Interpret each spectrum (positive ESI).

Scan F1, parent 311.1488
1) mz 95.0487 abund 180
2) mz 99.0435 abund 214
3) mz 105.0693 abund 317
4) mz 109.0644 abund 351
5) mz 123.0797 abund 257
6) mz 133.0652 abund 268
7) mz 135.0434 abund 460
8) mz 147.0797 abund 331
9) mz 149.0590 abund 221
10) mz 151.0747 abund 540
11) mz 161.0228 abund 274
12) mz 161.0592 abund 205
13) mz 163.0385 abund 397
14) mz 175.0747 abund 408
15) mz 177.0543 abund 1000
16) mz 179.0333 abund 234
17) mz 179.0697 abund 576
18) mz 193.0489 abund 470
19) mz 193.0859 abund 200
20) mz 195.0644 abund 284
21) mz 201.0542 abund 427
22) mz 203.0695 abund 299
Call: Ion C16H23O6+, likely [M+H]+ of C16H22O6; structure open. Confidence 0.95. RT = 3.4 min.
Assigned peaks: 95.0487 C6H7O+; 99.0435 C5H7O2+; 105.0693 C8H9+; 109.0644 C7H9O+; 123.0797 C8H11O+ (loss of C8H12O5); 133.0652 C9H9O+ (loss of C7H14O5); 135.0434 C8H7O2+ (loss of C8H16O4); 147.0797 C10H11O+ (loss of C6H12O5); 149.0590 C9H9O2+ (loss of C7H14O4); 151.0747 C9H11O2+ (loss of C7H12O4); 161.0228 C9H5O3+ (loss of C7H18O3); 161.0592 C10H9O2+ (loss of C6H14O4); 163.0385 C9H7O3+ (loss of C7H16O3); 175.0747 C11H11O2+ (loss of C5H12O4); 177.0543 C10H9O3+ (loss of C6H14O3); 179.0333 C9H7O4+ (loss of C7H16O2); 179.0697 C10H11O3+ (loss of C6H12O3); 193.0489 C10H9O4+ (loss of C6H14O2); 193.0859 C11H13O3+ (loss of C5H10O3); 195.0644 C10H11O4+ (loss of C6H12O2)

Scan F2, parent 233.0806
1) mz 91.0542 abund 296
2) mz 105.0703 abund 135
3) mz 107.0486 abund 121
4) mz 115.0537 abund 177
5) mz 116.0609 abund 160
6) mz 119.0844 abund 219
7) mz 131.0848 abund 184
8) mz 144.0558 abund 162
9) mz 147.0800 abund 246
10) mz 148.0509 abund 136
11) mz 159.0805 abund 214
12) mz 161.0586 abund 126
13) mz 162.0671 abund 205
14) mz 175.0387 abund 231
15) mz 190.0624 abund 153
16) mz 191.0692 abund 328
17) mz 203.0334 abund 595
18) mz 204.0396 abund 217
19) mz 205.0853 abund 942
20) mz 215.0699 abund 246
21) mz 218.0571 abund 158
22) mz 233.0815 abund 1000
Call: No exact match. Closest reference: Citrinin, CC1=C2C(=COC(C)C2C)C(O)=C(C(=O)O)C1=O ([M+H]+ 251.0914), shifted by -18.0106 (-H2O). Ion formula C13H13O4+. The scaffold is a hypothesis. RT = 4.0 min.
Assigned peaks: 91.0542 C7H7+ (loss of C6H6O4); 105.0703 C8H9+ (loss of C5H4O4); 107.0486 C7H7O+ (loss of C6H6O3); 115.0537 C9H7+ (loss of C4H6O4); 116.0609 C9H8+•; 119.0844 C9H11+ (loss of C4H2O4); 131.0848 C10H11+ (loss of C3H2O4); 144.0558 C10H8O+•; 147.0800 C10H11O+ (loss of C3H2O3); 148.0509 C9H8O2+•; 159.0805 C11H11O+ (loss of C2H2O3); 162.0671 C10H10O2+•; 175.0387 C10H7O3+ (loss of C3H6O); 190.0624 C11H10O3+•; 191.0692 C11H11O3+ (loss of C2H2O); 203.0334 C11H7O4+ (loss of C2H6); 205.0853 C12H13O3+ (loss of CO); 215.0699 C13H11O3+ (loss of H2O); 218.0571 C12H10O4+•; 233.0815 C13H13O4+ precursor

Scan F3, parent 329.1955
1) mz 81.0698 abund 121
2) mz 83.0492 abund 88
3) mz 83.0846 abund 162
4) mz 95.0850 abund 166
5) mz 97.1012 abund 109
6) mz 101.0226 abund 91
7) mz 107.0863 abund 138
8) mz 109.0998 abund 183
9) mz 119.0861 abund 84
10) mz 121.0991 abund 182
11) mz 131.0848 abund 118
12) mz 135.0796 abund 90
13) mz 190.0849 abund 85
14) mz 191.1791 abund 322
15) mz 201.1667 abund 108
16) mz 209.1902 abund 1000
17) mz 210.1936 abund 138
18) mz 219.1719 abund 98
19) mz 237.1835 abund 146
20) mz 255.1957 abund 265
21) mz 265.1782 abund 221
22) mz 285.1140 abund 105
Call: Formula C17H28O6, ion [M+H]+. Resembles 2-[(1S)-1-carboxyundecyl]-5-oxotetrahydrofuran-2-carboxylic acid (C(CCCCCCC)CCC(C(=O)O)C1(C(=O)O)CCC(=O)O1) but not peak for peak; possibly an isomer. Branching and double-bond position are not determined by this spectrum. Class: Organic acids and derivatives > Carboxylic acids and derivatives. RT = 4.6 min.
Assigned peaks: 81.0698 C6H9+; 83.0492 C5H7O+; 83.0846 C6H11+; 95.0850 C7H11+; 101.0226 C4H5O3+; 119.0861 C9H11+; 131.0848 C10H11+ (loss of C7H18O6); 135.0796 C9H11O+ (loss of C8H18O5); 191.1791 C14H23+ (loss of C3H6O6); 209.1902 C14H25O+ (loss of C3H4O5); 237.1835 C15H25O2+ (loss of C2H4O4); 255.1957 C15H27O3+ (loss of C2H2O3); 265.1782 C16H25O3+ (loss of CH2O2 + H2O)

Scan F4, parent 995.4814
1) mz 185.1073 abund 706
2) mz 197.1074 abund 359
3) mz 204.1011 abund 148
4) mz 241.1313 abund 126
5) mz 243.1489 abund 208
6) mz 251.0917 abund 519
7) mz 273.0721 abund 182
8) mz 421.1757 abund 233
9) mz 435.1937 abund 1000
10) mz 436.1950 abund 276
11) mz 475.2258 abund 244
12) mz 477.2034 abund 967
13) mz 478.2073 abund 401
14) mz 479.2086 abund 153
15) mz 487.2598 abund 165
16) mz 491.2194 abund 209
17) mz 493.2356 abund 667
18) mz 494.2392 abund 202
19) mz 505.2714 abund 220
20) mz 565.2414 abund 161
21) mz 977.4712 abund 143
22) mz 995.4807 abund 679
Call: Unknown. RT = 4.8 min

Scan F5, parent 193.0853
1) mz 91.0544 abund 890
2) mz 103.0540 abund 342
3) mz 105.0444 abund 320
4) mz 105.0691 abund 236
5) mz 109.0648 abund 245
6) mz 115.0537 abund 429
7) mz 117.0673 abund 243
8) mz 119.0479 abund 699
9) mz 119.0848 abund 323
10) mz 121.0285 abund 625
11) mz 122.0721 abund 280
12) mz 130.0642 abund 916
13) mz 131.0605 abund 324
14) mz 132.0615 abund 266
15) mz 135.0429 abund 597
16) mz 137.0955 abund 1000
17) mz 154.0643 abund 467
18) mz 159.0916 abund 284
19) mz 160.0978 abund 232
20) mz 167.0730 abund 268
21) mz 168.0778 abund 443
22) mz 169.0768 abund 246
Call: Ion formula C11H13O3+; adduct and structure open. Confidence 0.99. RT = 3.4 min.
Structure candidates for C11H12O3 [M+H]+, most likely first: Dehydrozingerone, COc1cc(C=CC(C)=O)ccc1O: 0.24; Ethyl 3-phenylglycidate, CCOC(=O)C1OC1c1ccccc1: 0.08; something else: 0.68
Assigned peaks: 91.0544 C7H7+ (loss of C4H6O3); 103.0540 C8H7+ (loss of C3H6O3); 105.0691 C8H9+ (loss of C3H4O3); 109.0648 C7H9O+ (loss of C4H4O2); 115.0537 C9H7+ (loss of C2H6O3); 119.0479 C8H7O+ (loss of C3H6O2); 119.0848 C9H11+ (loss of C2H2O3); 121.0285 C7H5O2+ (loss of C4H8O); 122.0721 C8H10O+•; 135.0429 C8H7O2+ (loss of C3H6O); 137.0955 C9H13O+ (loss of C2O2); 168.0778 C9H12O3+•

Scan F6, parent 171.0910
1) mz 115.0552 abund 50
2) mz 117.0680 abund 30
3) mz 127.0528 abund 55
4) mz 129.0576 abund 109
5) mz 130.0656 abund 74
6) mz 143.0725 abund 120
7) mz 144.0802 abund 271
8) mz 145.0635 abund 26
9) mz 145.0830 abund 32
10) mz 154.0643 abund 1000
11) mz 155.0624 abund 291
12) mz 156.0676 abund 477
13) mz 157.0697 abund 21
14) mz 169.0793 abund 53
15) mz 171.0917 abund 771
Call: Ion C11H11N2+, likely [M+H]+ of C11H10N2; structure open. Confidence 0.91. RT = 3.8 min.
Structure candidates for C11H10N2 [M+H]+, most likely first: 2,5-dihydro-1H-pyrido[4,3-b]indole, C1=Cc2[nH]c3ccccc3c2CN1: 0.06; 3,9-dihydro-2H-pyrido[3,4-b]indole, C1=c2[nH]c3ccccc3c2=CCN1: 0.05; something else: 0.89
Assigned peaks: 129.0576 C9H7N+•; 130.0656 C9H8N+ (loss of C2H3N); 143.0725 C10H9N+•; 144.0802 C10H10N+ (loss of HCN); 154.0643 C11H8N+ (loss of NH3); 156.0676 C10H8N2+•; 171.0917 C11H11N2+ precursor

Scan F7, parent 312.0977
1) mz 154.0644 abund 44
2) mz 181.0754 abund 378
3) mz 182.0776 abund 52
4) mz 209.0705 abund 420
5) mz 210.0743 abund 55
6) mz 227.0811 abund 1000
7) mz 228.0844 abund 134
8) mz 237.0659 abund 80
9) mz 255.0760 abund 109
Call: Ion C16H14N3O4+, likely [M+H]+ of C16H13N3O4; structure open. Confidence 0.97. RT = 3.6 min.
Structure candidates for C16H13N3O4 [M+H]+, most likely first: CC(=O)c1nc(C(=O)NCC(=O)O)cc2c1[nH]c1ccccc12 (in silico): 0.17; something else: 0.83
Assigned peaks: 154.0644 C11H8N+ (loss of C5H6N2O4); 181.0754 C12H9N2+ (loss of C4H5NO4); 209.0705 C13H9N2O+ (loss of C3H5NO3); 227.0811 C13H11N2O2+ (loss of C3H3NO2); 237.0659 C14H9N2O2+ (loss of C2H5NO2); 255.0760 C14H11N2O3+ (loss of C2H3NO)

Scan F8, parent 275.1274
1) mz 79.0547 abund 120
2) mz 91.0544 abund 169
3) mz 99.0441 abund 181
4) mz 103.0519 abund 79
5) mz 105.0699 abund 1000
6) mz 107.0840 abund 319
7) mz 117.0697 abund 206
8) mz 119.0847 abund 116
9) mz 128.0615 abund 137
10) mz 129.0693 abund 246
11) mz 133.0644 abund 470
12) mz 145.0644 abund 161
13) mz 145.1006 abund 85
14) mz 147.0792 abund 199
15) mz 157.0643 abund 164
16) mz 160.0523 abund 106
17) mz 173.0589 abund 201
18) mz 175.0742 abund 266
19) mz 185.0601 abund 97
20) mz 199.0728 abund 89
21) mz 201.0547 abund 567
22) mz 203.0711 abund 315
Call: Ion formula C16H19O4+; adduct and structure open. Confidence 0.99. RT = 3.4 min.
Assigned peaks: 79.0547 C6H7+ (loss of C10H12O4); 91.0544 C7H7+ (loss of C9H12O4); 99.0441 C5H7O2+ (loss of C11H12O2); 105.0699 C8H9+ (loss of C8H10O4); 117.0697 C9H9+ (loss of C7H10O4); 119.0847 C9H11+ (loss of C7H8O4); 128.0615 C10H8+•; 129.0693 C10H9+ (loss of C6H10O4); 133.0644 C9H9O+ (loss of C7H10O3); 145.0644 C10H9O+ (loss of C6H10O3); 145.1006 C11H13+ (loss of C5H6O4); 147.0792 C10H11O+ (loss of C6H8O3); 157.0643 C11H9O+ (loss of C5H10O3); 160.0523 C10H8O2+•; 173.0589 C11H9O2+ (loss of C5H10O2); 175.0742 C11H11O2+ (loss of C5H8O2); 185.0601 C12H9O2+ (loss of C4H10O2); 201.0547 C12H9O3+ (loss of C4H10O)

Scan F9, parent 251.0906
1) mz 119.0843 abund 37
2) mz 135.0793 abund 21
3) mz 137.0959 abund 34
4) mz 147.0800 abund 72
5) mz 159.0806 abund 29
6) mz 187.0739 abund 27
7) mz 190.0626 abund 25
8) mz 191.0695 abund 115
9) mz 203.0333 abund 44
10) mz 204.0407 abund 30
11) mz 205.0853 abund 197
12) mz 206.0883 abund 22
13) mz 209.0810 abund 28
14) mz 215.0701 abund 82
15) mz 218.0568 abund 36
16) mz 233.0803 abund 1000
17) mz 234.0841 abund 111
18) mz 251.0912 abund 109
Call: Ion formula C13H15O5+; adduct and structure open. Likely class: Benzopyrans. Confidence 1.00. RT = 4.5 min.
Assigned peaks: 147.0800 C10H11O+ (loss of C3H4O4); 191.0695 C11H11O3+ (loss of C2H4O2); 203.0333 C11H7O4+ (loss of C2H8O); 205.0853 C12H13O3+ (loss of CH2O2); 215.0701 C13H11O3+ (loss of 2 H2O); 233.0803 C13H13O4+ (loss of H2O); 251.0912 C13H15O5+ precursor

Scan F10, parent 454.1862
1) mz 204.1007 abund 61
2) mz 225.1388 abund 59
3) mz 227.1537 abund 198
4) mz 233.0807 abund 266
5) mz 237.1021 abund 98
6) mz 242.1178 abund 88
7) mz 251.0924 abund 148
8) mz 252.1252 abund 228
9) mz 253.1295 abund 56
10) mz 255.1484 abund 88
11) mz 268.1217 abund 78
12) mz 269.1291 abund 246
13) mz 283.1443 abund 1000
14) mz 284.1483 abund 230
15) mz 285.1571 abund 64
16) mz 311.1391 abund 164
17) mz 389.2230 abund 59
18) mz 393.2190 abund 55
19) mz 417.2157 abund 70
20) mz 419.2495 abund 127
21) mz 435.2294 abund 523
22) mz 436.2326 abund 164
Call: No confident match or formula. RT = 4.0 min

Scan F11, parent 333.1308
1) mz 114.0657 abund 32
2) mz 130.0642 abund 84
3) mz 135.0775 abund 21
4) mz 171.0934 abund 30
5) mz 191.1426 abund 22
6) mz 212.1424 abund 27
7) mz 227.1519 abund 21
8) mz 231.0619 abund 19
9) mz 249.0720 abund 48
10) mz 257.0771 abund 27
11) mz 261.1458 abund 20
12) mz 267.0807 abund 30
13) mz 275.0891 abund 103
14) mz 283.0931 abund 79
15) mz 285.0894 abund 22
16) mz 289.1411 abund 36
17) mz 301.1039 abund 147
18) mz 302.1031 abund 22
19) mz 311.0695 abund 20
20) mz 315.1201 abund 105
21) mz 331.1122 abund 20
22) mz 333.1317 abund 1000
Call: Ion formula C16H22NaO6+; adduct and structure open. Confidence 0.93. RT = 3.5 min.
Assigned peaks: 135.0775 C7H12NaO+ (loss of C9H10O5); 191.1426 C13H19O+ (loss of C3H3NaO5); 231.0619 C11H12NaO4+ (loss of C5H10O2); 249.0720 C11H14NaO5+ (loss of C5H8O); 257.0771 C13H14NaO4+ (loss of C3H8O2); 261.1458 C14H22NaO3+ (loss of C2O3); 289.1411 C15H22NaO4+ (loss of CO2); 301.1039 C15H18NaO5+ (loss of CH4O); 315.1201 C16H20NaO5+ (loss of H2O); 333.1317 C16H22NaO6+ precursor

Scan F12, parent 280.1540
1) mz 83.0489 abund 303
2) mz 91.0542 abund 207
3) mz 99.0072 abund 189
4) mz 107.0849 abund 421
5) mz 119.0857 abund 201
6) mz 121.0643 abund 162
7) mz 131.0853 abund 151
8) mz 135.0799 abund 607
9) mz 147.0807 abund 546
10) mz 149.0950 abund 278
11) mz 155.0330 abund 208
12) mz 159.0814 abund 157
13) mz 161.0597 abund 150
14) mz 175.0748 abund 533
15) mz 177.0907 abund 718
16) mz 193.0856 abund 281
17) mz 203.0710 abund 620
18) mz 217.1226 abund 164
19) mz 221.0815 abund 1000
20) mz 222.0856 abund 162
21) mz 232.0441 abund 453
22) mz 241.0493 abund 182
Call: Ion formula C15H22NO4+; adduct and structure open. Confidence 0.98. RT = 4.2 min.
Assigned peaks: 83.0489 C5H7O+ (loss of C10H15NO3); 91.0542 C7H7+ (loss of C8H15NO4); 99.0072 C4H3O3+ (loss of C11H19NO); 107.0849 C8H11+ (loss of C7H11NO4); 119.0857 C9H11+ (loss of C6H11NO4); 121.0643 C8H9O+ (loss of C7H13NO3); 131.0853 C10H11+ (loss of C5H11NO4); 135.0799 C9H11O+ (loss of C6H11NO3); 147.0807 C10H11O+ (loss of C5H11NO3); 149.0950 C10H13O+ (loss of C5H9NO3); 155.0330 C7H7O4+ (loss of C8H15N); 161.0597 C10H9O2+ (loss of C5H13NO2); 175.0748 C11H11O2+ (loss of C4H11NO2); 177.0907 C11H13O2+ (loss of C4H9NO2); 193.0856 C11H13O3+ (loss of C4H9NO); 217.1226 C14H17O2+ (loss of CH5NO2); 221.0815 C12H13O4+ (loss of C3H9N)

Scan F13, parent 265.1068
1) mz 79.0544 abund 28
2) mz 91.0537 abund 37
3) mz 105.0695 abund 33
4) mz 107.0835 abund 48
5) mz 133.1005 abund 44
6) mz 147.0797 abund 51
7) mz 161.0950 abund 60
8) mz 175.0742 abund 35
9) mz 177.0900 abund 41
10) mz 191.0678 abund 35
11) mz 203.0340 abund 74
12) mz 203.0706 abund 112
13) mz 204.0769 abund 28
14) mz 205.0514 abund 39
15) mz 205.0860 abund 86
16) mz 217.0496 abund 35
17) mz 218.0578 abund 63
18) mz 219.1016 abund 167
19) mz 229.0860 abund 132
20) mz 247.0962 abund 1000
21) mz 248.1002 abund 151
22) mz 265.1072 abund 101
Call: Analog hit: Citrinin | CC1=c2c(C)c(O)c(C(=O)O)c(O)c2=COC1C | [M+H]+ | delta +14.0157 | +CH2. So [M+H]+ of C14H16O5. Reads as one more CH2 (methylated form or homolog). The formula is firmer than the structure. RT = 4.3 min.
Assigned peaks: 105.0695 C8H9+ (loss of C6H8O5); 133.1005 C10H13+ (loss of C4H4O5); 147.0797 C10H11O+ (loss of C4H6O4); 161.0950 C11H13O+ (loss of C3H4O4); 177.0900 C11H13O2+ (loss of C3H4O3); 203.0340 C11H7O4+ (loss of C3H10O); 203.0706 C12H11O3+ (loss of C2H6O2); 205.0860 C12H13O3+ (loss of C2H4O2); 217.0496 C12H9O4+ (loss of C2H8O); 219.1016 C13H15O3+ (loss of CH2O2); 229.0860 C14H13O3+ (loss of 2 H2O); 247.0962 C14H15O4+ (loss of H2O); 265.1072 C14H17O5+ precursor

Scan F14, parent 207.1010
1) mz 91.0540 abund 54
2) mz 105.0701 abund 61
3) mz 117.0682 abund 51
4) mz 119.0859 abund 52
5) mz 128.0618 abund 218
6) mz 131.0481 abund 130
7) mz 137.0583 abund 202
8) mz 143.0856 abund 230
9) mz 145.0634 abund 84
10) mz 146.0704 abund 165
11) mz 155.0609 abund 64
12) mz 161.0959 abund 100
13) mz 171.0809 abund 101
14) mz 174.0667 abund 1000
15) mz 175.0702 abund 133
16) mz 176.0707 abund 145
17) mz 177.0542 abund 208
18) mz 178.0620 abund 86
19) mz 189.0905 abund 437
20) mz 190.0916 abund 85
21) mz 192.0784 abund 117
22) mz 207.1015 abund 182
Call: Ion formula C12H15O3+; adduct and structure open. Confidence 1.00. RT = 4.8 min.
Assigned peaks: 91.0540 C7H7+ (loss of C5H8O3); 105.0701 C8H9+ (loss of C4H6O3); 119.0859 C9H11+ (loss of C3H4O3); 128.0618 C10H8+•; 131.0481 C9H7O+ (loss of C3H8O2); 143.0856 C11H11+ (loss of CH2O2 + H2O); 161.0959 C11H13O+ (loss of CH2O2); 171.0809 C12H11O+ (loss of 2 H2O); 174.0667 C11H10O2+•; 177.0542 C10H9O3+ (loss of C2H6); 189.0905 C12H13O2+ (loss of H2O); 192.0784 C11H12O3+•; 207.1015 C12H15O3+ precursor

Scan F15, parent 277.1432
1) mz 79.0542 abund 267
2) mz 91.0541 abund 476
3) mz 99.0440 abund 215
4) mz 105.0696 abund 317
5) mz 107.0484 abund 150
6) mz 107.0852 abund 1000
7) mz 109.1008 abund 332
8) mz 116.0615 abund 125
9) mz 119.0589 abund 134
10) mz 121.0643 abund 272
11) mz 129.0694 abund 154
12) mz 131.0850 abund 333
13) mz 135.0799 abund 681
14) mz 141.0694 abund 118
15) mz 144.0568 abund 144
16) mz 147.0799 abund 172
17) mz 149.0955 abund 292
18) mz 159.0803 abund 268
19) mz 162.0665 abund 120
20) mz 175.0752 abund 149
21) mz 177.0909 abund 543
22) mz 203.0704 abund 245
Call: Ion formula C16H21O4+; adduct and structure open. Confidence 1.00. RT = 4.4 min.
Assigned peaks: 79.0542 C6H7+ (loss of C10H14O4); 91.0541 C7H7+ (loss of C9H14O4); 99.0440 C5H7O2+ (loss of C11H14O2); 105.0696 C8H9+ (loss of C8H12O4); 107.0484 C7H7O+ (loss of C9H14O3); 107.0852 C8H11+ (loss of C8H10O4); 109.1008 C8H13+ (loss of C8H8O4); 116.0615 C9H8+•; 121.0643 C8H9O+ (loss of C8H12O3); 129.0694 C10H9+ (loss of C6H12O4); 131.0850 C10H11+ (loss of C6H10O4); 135.0799 C9H11O+ (loss of C7H10O3); 141.0694 C11H9+ (loss of C5H12O4); 144.0568 C10H8O+•; 147.0799 C10H11O+ (loss of C6H10O3); 149.0955 C10H13O+ (loss of C6H8O3); 159.0803 C11H11O+ (loss of C5H10O3); 162.0665 C10H10O2+•; 175.0752 C11H11O2+ (loss of C5H10O2); 177.0909 C11H13O2+ (loss of C5H8O2); 203.0704 C12H11O3+ (loss of C4H10O)

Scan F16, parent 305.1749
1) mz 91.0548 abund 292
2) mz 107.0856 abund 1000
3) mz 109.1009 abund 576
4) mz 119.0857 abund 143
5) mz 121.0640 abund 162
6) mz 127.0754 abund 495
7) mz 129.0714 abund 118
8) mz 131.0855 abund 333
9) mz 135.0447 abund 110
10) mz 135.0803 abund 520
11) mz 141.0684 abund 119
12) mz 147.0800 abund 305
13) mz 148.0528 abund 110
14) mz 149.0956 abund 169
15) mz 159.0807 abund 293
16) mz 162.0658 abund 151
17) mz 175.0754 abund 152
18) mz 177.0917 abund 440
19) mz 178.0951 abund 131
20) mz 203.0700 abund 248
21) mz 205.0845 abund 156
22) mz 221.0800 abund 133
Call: Ion formula C18H25O4+; adduct and structure open. Confidence 0.97. RT = 4.9 min.
Assigned peaks: 91.0548 C7H7+; 107.0856 C8H11+ (loss of C10H14O4); 109.1009 C8H13+ (loss of C10H12O4); 119.0857 C9H11+ (loss of C9H14O4); 121.0640 C8H9O+ (loss of C10H16O3); 127.0754 C7H11O2+ (loss of C11H14O2); 131.0855 C10H11+ (loss of C8H14O4); 135.0447 C8H7O2+ (loss of C10H18O2); 135.0803 C9H11O+ (loss of C9H14O3); 147.0800 C10H11O+ (loss of C8H14O3); 149.0956 C10H13O+ (loss of C8H12O3); 159.0807 C11H11O+ (loss of C7H14O3); 175.0754 C11H11O2+ (loss of C7H14O2); 203.0700 C12H11O3+ (loss of C6H14O); 205.0845 C12H13O3+ (loss of C6H12O); 221.0800 C12H13O4+ (loss of C6H12)

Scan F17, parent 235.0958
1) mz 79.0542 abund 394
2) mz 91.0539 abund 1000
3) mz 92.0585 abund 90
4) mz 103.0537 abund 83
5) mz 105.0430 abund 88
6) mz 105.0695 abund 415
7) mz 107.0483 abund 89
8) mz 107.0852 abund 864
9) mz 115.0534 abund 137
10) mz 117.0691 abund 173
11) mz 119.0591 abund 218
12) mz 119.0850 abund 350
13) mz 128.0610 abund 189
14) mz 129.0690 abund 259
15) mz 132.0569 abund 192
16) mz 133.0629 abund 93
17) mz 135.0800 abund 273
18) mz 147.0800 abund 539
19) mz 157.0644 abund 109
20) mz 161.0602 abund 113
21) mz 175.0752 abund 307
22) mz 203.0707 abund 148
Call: Ion formula C13H15O4+; adduct and structure open. Confidence 1.00. RT = 4.4 min.
Assigned peaks: 79.0542 C6H7+ (loss of C7H8O4); 91.0539 C7H7+ (loss of C6H8O4); 103.0537 C8H7+ (loss of C5H8O4); 105.0695 C8H9+ (loss of C5H6O4); 107.0483 C7H7O+ (loss of C6H8O3); 107.0852 C8H11+ (loss of C5H4O4); 115.0534 C9H7+ (loss of C4H8O4); 117.0691 C9H9+ (loss of C4H6O4); 119.0850 C9H11+ (loss of C4H4O4); 128.0610 C10H8+•; 129.0690 C10H9+ (loss of C3H6O4); 132.0569 C9H8O+•; 135.0800 C9H11O+ (loss of C4H4O3); 147.0800 C10H11O+ (loss of C3H4O3); 157.0644 C11H9O+ (loss of C2H6O3); 161.0602 C10H9O2+ (loss of C3H6O2); 175.0752 C11H11O2+ (loss of C2H4O2); 203.0707 C12H11O3+ (loss of CH4O)

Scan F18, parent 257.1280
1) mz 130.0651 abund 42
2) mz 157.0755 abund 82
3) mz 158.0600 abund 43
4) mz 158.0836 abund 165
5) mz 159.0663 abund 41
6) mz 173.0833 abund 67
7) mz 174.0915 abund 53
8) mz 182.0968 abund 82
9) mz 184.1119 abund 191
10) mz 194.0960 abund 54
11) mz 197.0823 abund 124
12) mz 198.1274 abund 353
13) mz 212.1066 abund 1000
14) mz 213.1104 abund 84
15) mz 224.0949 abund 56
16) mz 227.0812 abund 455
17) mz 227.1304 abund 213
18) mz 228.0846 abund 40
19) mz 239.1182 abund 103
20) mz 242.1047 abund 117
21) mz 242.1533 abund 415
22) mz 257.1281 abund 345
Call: Ion formula C15H17N2O2+; adduct and structure open. Confidence 0.98. RT = 3.5 min.
Assigned peaks: 130.0651 C9H8N+ (loss of C6H9NO2); 157.0755 C10H9N2+ (loss of C5H8O2); 158.0600 C10H8NO+ (loss of C5H9NO); 158.0836 C10H10N2+•; 174.0915 C11H12NO+ (loss of C4H5NO); 182.0968 C13H12N+ (loss of C2H5NO2); 184.1119 C13H14N+ (loss of C2H3NO2); 194.0960 C14H12N+ (loss of CH5NO2); 197.0823 C13H11NO+•; 198.1274 C14H16N+ (loss of CHNO2); 212.1066 C14H14NO+ (loss of CH3NO); 227.0812 C13H11N2O2+ (loss of C2H6); 239.1182 C15H15N2O+ (loss of H2O); 242.1047 C14H14N2O2+•; 257.1281 C15H17N2O2+ precursor

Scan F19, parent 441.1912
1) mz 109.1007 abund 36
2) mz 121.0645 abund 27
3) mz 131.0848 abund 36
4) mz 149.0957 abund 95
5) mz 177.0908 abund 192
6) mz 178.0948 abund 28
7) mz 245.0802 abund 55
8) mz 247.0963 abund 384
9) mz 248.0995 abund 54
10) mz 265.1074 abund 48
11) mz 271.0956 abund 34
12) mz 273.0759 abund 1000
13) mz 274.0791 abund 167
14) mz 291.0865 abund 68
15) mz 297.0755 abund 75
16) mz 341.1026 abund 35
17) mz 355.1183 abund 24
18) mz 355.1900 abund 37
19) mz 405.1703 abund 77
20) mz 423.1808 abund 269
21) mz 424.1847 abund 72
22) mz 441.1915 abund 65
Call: Tentative composition C25H29O7+. Confidence 0.65. RT = 4.8 min.
Assigned peaks: 149.0957 C10H13O+; 177.0908 C11H13O2+; 245.0802 C14H13O4+ (loss of C11H16O3); 247.0963 C14H15O4+ (loss of C11H14O3); 265.1074 C14H17O5+ (loss of C11H12O2); 273.0759 C15H13O5+ (loss of C10H16O2); 291.0865 C15H15O6+ (loss of C10H14O); 297.0755 C17H13O5+ (loss of C8H16O2); 405.1703 C25H25O5+ (loss of 2 H2O); 423.1808 C25H27O6+ (loss of H2O); 441.1915 C25H29O7+ precursor

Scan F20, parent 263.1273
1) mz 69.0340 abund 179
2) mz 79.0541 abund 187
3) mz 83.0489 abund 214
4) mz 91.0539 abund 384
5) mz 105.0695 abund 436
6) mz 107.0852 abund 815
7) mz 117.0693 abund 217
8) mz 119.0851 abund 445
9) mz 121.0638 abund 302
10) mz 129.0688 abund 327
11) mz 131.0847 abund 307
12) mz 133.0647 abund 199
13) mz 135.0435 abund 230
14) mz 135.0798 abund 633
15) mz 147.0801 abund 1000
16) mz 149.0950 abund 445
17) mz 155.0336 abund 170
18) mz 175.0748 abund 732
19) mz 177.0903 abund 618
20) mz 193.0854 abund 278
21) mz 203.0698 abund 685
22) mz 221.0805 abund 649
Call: Ion C15H19O4+, likely [M+H]+ of C15H18O4; structure open. Confidence 0.94. RT = 3.6 min.
Structure candidates for C15H18O4 [M+H]+, most likely first: CC=CC(=O)C1C(=O)OC(C)(C=CC=CCC)C1=O: 0.14; Cyclogregatin, CCC=CC=CC1(C)OC2=C(C(=O)CC(C)O2)C1=O: 0.10; something else: 0.76
Assigned peaks: 69.0340 C4H5O+ (loss of C11H14O3); 79.0541 C6H7+ (loss of C9H12O4); 83.0489 C5H7O+ (loss of C10H12O3); 91.0539 C7H7+ (loss of C8H12O4); 105.0695 C8H9+ (loss of C7H10O4); 107.0852 C8H11+ (loss of C7H8O4); 117.0693 C9H9+ (loss of C6H10O4); 119.0851 C9H11+ (loss of C6H8O4); 121.0638 C8H9O+ (loss of C7H10O3); 129.0688 C10H9+ (loss of C5H10O4); 131.0847 C10H11+ (loss of C5H8O4); 133.0647 C9H9O+ (loss of C6H10O3); 135.0435 C8H7O2+ (loss of C7H12O2); 135.0798 C9H11O+ (loss of C6H8O3); 147.0801 C10H11O+ (loss of C5H8O3); 149.0950 C10H13O+ (loss of C5H6O3); 155.0336 C7H7O4+ (loss of C8H12); 175.0748 C11H11O2+ (loss of C4H8O2); 177.0903 C11H13O2+ (loss of C4H6O2); 193.0854 C11H13O3+ (loss of C4H6O); 203.0698 C12H11O3+ (loss of C3H8O); 221.0805 C12H13O4+ (loss of C3H6)

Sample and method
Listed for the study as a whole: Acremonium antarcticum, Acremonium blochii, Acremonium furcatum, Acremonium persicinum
MS platform: impact HD
Preparation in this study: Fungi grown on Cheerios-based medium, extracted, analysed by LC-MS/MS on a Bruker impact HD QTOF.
Medium: Cheerios-based medium
Method: LC-MS/MS, Bruker impact HD
Dataset: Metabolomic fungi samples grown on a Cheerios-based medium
